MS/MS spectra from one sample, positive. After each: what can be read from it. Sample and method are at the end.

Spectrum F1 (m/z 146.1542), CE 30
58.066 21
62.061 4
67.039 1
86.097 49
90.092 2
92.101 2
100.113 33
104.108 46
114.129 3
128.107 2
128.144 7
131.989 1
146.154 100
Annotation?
Main product ions: 104.108 C5H14NO+, 100.113 C6H14N+, 86.097 C5H12N+. Ion C8H20NO+, likely [M+H]+ of C8H19NO; structure open. Class: Organonitrogen compounds. Observed at 1.7 min.
Candidates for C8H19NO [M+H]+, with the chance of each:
  N-ethyl-N-propylpropan-1-amine oxide, CCC[N+]([O-])(CC)CCC: 31%
  CCCC[N+](C)([O-])CCC (in silico): 6%
  something else: 63%

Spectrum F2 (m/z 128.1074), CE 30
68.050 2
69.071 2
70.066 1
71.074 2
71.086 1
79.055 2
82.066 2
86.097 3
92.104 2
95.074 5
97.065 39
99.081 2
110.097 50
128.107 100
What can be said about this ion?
Main product ions: 110.097 C7H12N+, 97.065 C6H9O+, 86.097 C5H12N+. Ion C7H14NO+, likely [M+H]+ of C7H13NO; structure open. Observed at 1.8 min.
Candidates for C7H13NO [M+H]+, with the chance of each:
  5-methyliminohexan-2-one, CN=C(C)CCC(C)=O: 21%
  something else: 79%

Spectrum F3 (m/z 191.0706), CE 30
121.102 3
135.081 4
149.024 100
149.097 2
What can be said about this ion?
Main product ions: 149.024 C8H5O3+, 135.081 C9H11O+. The ion is C11H11O3+. Observed at 1.8 min.
Candidates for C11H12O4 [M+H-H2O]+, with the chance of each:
  2-propoxycarbonylbenzoic acid, CCCOC(=O)c1ccccc1C(=O)O: 24%
  something else: 76%

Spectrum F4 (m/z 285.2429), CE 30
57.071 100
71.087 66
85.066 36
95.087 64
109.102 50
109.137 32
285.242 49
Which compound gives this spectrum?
Peaks explained: 109.102 C8H13+, 95.087 C7H11+, 71.087 C5H11+, 57.071 C4H9+. Ion C17H33O3+, likely [M+H]+ of C17H32O3; structure open. Observed at 1.9 min.

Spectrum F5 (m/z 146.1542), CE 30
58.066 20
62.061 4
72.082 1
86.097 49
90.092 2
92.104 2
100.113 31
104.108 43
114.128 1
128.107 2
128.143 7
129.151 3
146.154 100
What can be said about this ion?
Ion C8H20NO+, likely [M+H]+ of C8H19NO; structure open. Class: Organonitrogen compounds. Observed at 1.9 min.
Candidates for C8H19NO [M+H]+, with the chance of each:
  N-ethyl-N-propylpropan-1-amine oxide, CCC[N+]([O-])(CC)CCC: 31%
  CCCC[N+](C)([O-])CCC (in silico): 6%
  something else: 63%

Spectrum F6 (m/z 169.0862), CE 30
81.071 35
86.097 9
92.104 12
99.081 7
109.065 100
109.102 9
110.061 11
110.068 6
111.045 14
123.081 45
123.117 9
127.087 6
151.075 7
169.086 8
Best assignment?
Fragment formulas: 123.081 C8H11O+, 111.045 C6H7O2+, 109.065 C7H9O+, 99.081 C6H11O+, 81.071 C6H9+. Ion C9H13O3+, likely [M+H]+ of C9H12O3; structure open. Observed at 1.9 min.
Candidates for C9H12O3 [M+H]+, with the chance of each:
  3-methyl-2-(3-oxobutyl)-2H-furan-5-one, CC(=O)CCC1OC(=O)C=C1C: 40%
  3,5-dimethyl-5-(2-oxopropyl)furan-2-one, CC(=O)CC1(C)C=C(C)C(=O)O1: 10%
  CC(=O)CCC1=C(C)COC1=O (in silico): 5%
  something else: 45%

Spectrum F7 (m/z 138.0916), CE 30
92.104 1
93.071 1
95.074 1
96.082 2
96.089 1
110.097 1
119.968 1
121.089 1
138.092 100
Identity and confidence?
Fragments: 110.097 C7H12N+, 96.082 C6H10N+, 93.071 C7H9+. The ion is C8H12NO+. Observed at 1.9 min.

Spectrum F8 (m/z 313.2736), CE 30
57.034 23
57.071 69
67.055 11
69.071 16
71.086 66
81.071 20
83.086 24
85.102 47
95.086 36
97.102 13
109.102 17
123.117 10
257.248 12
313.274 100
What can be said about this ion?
Peaks explained: 85.102 C6H13+, 71.086 C5H11+, 57.071 C4H9+. The ion is C19H37O3+. Class: Glycerolipids. Observed at 1.9 min.

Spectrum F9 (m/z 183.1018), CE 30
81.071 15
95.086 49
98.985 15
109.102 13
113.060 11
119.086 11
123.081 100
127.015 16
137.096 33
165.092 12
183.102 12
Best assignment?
Fragment formulas: 123.081 C8H11O+, 95.086 C7H11+. Ion C10H15O3+, likely [M+H]+ of C10H14O3; structure open. Observed at 2.0 min.
Candidates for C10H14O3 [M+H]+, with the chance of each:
  3-oxaspiro[5.5]undecane-2,4-dione, O=C1CC2(CCCCC2)CC(=O)O1: 24%
  something else: 76%

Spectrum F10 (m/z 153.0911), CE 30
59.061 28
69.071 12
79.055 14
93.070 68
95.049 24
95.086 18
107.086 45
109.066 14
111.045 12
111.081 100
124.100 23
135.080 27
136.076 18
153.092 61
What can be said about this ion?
Peaks explained: 111.081 C7H11O+, 107.086 C8H11+, 93.070 C7H9+. The ion is C9H13O2+. Observed at 2.0 min.

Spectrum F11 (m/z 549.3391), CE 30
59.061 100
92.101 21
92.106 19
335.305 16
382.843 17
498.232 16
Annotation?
Unassigned. Observed at 2.0 min.

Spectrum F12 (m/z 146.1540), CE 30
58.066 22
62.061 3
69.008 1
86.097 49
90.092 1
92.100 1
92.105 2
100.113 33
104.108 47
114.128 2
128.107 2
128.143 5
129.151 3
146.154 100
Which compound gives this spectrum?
Peaks explained: 104.108 C5H14NO+, 86.097 C5H12N+. Ion C8H20NO+, likely [M+H]+ of C8H19NO; structure open. Class: Organonitrogen compounds. Observed at 2.0 min.
Candidates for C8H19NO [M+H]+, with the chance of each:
  N-ethyl-N-propylpropan-1-amine oxide, CCC[N+]([O-])(CC)CCC: 31%
  CCCC[N+](C)([O-])CCC (in silico): 6%
  something else: 63%

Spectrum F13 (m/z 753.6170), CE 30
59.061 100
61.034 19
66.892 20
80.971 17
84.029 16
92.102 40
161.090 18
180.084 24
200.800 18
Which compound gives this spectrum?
Not annotated. Observed at 2.0 min.

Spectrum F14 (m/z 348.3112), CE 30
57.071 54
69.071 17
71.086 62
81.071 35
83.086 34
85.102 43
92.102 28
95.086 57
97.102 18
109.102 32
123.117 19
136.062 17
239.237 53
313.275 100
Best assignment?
Level 3: C19H38O4 | [M+NH4]+ | MG 16:0 or isomer. Class: monoacylglycerol. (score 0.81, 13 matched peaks). Observed at 2.0 min.

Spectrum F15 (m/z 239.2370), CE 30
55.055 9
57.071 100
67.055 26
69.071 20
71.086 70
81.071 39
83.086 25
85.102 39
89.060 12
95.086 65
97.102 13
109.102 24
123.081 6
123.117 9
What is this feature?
Assigned ions: 95.086 C7H11+, 81.071 C6H9+, 71.086 C5H11+, 57.071 C4H9+. The ion is C16H31O+. Class: Fatty Acyls. Observed at 2.1 min.

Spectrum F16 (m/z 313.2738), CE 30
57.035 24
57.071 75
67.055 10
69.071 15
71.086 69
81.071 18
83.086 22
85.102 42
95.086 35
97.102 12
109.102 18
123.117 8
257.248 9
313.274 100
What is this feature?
Main product ions: 95.086 C7H11+, 85.102 C6H13+, 83.086 C6H11+, 71.086 C5H11+, 57.071 C4H9+, 57.035 C3H5O+. The ion is C19H37O3+. Class: Glycerolipids. Observed at 2.1 min.

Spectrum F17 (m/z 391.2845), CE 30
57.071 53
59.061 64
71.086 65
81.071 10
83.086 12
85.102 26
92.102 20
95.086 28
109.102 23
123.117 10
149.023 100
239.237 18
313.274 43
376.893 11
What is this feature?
Main product ions: 149.023 C8H5O3+, 71.086 C5H11+, 57.071 C4H9+. The ion is C24H39O4+. Class: Benzene and substituted derivatives. Observed at 2.1 min.
Candidates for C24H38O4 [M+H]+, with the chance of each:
  Dioctyl Phthalate, CCCCCCCCOC(=O)c1ccccc1C(=O)OCCCCCCCC: 31%
  Diisooctyl phthalate, CC(C)CCCCCOC(=O)c1ccccc1C(=O)OCCCCCC(C)C: 6%
  methyl 2-hexadecanoyloxybenzoate, CCCCCCCCCCCCCCCC(=O)Oc1ccccc1C(=O)OC: 5%
  something else: 58%

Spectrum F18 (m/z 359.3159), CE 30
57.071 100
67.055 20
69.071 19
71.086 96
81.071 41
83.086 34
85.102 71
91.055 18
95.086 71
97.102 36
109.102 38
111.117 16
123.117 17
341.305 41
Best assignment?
Peaks explained: 95.086 C7H11+, 71.086 C5H11+, 57.071 C4H9+. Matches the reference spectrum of MG 18:0: C21H42O4, ion [M+H]+. The spectrum gives chain length, not branching or attachment site. (monoacylglycerol). Observed at 2.2 min.

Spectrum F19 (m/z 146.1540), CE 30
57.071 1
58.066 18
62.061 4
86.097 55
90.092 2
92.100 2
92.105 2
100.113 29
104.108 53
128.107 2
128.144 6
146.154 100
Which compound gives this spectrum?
Ion C8H20NO+, likely [M+H]+ of C8H19NO; structure open. Class: Organonitrogen compounds. Observed at 2.2 min.
Candidates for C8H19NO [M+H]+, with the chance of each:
  N-ethyl-N-propylpropan-1-amine oxide, CCC[N+]([O-])(CC)CCC: 31%
  CCCC[N+](C)([O-])CCC (in silico): 6%
  something else: 63%

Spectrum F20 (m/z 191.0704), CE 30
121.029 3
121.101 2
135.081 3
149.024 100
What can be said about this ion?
The ion is C11H11O3+. Observed at 2.2 min.
Candidates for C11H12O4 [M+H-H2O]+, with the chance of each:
  2-propoxycarbonylbenzoic acid, CCCOC(=O)c1ccccc1C(=O)O: 19%
  something else: 81%

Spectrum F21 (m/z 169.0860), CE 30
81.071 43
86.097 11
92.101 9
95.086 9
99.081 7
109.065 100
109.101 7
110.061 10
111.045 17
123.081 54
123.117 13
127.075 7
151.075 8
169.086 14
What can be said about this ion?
Fragment formulas: 123.081 C8H11O+, 109.065 C7H9O+. Level 4: C9H13O3+. Observed at 2.2 min.

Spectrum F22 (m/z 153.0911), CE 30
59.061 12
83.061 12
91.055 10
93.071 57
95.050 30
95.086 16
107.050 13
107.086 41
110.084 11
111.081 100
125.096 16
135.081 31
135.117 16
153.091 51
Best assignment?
Fragments: 111.081 C7H11O+, 93.071 C7H9+. The ion is C9H13O2+. Observed at 2.2 min.

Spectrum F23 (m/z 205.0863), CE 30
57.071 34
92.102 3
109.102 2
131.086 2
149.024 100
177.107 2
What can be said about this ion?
Peaks explained: 149.024 C8H5O3+, 57.071 C4H9+. The ion is C12H13O3+. Observed at 2.2 min.

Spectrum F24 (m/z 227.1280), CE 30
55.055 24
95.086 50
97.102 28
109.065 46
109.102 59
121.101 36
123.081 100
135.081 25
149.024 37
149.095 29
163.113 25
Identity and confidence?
Main product ions: 123.081 C8H11O+, 109.102 C8H13+. Ion C12H19O4+, likely [M+H]+ of C12H18O4; structure open. Observed at 2.2 min.
Candidates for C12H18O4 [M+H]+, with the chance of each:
  [(2E,6E)-8-acetyloxyocta-2,6-dienyl] acetate, CC(=O)OCC=CCCC=CCOC(C)=O: 22%
  bis(prop-2-enyl) hexanedioate, C=CCOC(=O)CCCCC(=O)OCC=C: 5%
  CC1(O)C(=O)C2(C)CCC1(C)C(=O)C2(C)O: 3%
  something else: 70%

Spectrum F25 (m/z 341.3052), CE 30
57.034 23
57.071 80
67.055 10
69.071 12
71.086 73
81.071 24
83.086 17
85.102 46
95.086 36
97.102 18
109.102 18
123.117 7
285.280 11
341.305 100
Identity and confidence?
Assigned ions: 95.086 C7H11+, 85.102 C6H13+, 71.086 C5H11+, 57.071 C4H9+. The ion is C21H41O3+. Class: Glycerolipids. Observed at 2.3 min.

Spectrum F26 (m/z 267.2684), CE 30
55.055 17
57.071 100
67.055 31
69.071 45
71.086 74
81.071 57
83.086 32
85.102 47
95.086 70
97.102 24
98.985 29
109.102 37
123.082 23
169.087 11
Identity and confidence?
Peaks explained: 95.086 C7H11+, 81.071 C6H9+, 71.086 C5H11+, 57.071 C4H9+. The ion is C18H35O+. Class: Fatty Acyls. Observed at 2.3 min.

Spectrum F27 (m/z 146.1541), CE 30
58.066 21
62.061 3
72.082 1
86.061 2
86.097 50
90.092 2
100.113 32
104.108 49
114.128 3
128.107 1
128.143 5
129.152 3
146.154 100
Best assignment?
Assigned ions: 104.108 C5H14NO+, 86.097 C5H12N+. Ion C8H20NO+, likely [M+H]+ of C8H19NO; structure open. Class: Organonitrogen compounds. Observed at 2.3 min.
Candidates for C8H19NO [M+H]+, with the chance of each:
  N-ethyl-N-propylpropan-1-amine oxide, CCC[N+]([O-])(CC)CCC: 31%
  CCCC[N+](C)([O-])CCC (in silico): 6%
  something else: 63%

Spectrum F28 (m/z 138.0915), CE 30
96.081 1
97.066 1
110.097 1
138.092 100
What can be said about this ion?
Fragments: 110.097 C7H12N+, 97.066 C6H9O+, 96.081 C6H10N+. The ion is C8H12NO+. Observed at 2.3 min.

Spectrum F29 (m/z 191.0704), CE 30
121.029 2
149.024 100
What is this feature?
The ion is C11H11O3+. Observed at 2.4 min.
Candidates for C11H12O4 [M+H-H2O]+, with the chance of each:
  2-propoxycarbonylbenzoic acid, CCCOC(=O)c1ccccc1C(=O)O: 40%
  something else: 60%

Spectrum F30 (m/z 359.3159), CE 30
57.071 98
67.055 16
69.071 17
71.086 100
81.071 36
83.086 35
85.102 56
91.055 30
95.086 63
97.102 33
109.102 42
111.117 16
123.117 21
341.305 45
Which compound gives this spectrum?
Main product ions: 71.086 C5H11+, 57.071 C4H9+. C21H42O4, seen as [M+H]+: MG 18:0. The spectrum gives chain length, not branching or attachment site. (monoacylglycerol). Observed at 2.4 min.

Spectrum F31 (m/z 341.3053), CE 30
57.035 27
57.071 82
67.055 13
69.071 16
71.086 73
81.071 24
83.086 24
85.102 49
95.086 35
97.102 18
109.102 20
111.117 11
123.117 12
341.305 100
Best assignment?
Peaks explained: 71.086 C5H11+, 57.071 C4H9+. The ion is C21H41O3+. Class: Glycerolipids. Observed at 2.5 min.

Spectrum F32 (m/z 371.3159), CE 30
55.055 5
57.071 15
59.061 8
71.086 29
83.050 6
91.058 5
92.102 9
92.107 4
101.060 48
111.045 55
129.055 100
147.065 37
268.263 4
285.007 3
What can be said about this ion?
Main product ions: 129.055 C6H9O3+, 111.045 C6H7O2+. Neutral formula C22H42O4 ([M+H]+); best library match Di(2-ethylhexyl) adipate, SMILES CCCCC(CC)COC(=O)CCCCC(=O)OCC(CC)CCCC. Compound class: Fatty Acyls. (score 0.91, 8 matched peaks). Observed at 2.5 min.

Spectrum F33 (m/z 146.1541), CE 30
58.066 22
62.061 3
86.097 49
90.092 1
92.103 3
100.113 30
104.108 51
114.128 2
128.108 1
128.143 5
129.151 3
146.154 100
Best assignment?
Peaks explained: 104.108 C5H14NO+, 100.113 C6H14N+, 86.097 C5H12N+. Ion C8H20NO+, likely [M+H]+ of C8H19NO; structure open. Class: Organonitrogen compounds. Observed at 2.5 min.
Candidates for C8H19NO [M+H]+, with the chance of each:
  N-ethyl-N-propylpropan-1-amine oxide, CCC[N+]([O-])(CC)CCC: 31%
  CCCC[N+](C)([O-])CCC (in silico): 6%
  something else: 63%

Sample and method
Species: Homo sapiens
MS platform: Thermo Q Exactive Orbitrap
Extract: methanol
Material: melanoma cells
Method: positive ion mode, C18 reversed phase
Strain: A375
Sample metadata: chromatography: Reversed phase; Phenomenex Kinetex C18 (30 x 2.1mm,1.7 um)
Data set: Ranolazine induced metabolic rewiring improves melanoma responses to targeted therapy and immunotherapy - lipidomics
Repository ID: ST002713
